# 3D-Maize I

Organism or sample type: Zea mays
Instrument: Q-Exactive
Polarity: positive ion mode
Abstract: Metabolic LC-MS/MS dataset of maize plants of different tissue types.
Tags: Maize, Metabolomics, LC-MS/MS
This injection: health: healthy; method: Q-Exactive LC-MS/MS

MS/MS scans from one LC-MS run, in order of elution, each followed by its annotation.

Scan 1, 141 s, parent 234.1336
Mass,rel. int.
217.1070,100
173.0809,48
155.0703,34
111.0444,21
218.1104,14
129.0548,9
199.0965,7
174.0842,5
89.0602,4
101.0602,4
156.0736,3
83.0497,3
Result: The ion is C10H20NO5+.
Annotated peaks: 217.1070: C10H17O5+ loss of NH3 | 199.0965: C10H15O4+ loss of H2O + NH3 | 173.0809: C8H13O4+ loss of C2H7NO | 155.0703: C8H11O3+ loss of C2H9NO2 | 129.0548: C6H9O3+ | 111.0444: C6H7O2+ | 101.0602: C5H9O2+ | 89.0602: C4H9O2+

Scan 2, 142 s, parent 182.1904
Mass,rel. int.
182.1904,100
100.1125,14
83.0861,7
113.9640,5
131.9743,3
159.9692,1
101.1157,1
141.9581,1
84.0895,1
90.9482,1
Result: The ion is C12H24N+. Class: Organonitrogen compounds.
Annotated peaks: 182.1904: C12H24N+ (precursor) | 100.1125: C6H14N+ loss of C6H10 | 83.0861: C6H11+ loss of C6H13N

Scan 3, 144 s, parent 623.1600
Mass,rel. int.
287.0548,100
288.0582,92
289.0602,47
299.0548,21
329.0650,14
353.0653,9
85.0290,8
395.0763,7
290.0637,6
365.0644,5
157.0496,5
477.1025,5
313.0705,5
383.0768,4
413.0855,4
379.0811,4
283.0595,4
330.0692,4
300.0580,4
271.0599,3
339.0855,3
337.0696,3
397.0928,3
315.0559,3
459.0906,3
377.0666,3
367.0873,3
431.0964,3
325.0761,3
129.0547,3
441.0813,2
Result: Ion C28H31O16+, likely [M+H]+ of C28H30O16; structure open. Class: Flavonoids.
Annotated peaks: 477.1025: C22H21O12+ | 395.0763: C21H15O8+ | 383.0768: C20H15O8+ | 379.0811: C21H15O7+ | 353.0653: C19H13O7+ | 329.0650: C17H13O7+ | 313.0705: C17H13O6+ | 299.0548: C16H11O6+ | 287.0548: C15H11O6+ | 157.0496: C7H9O4+ | 85.0290: C4H5O2+
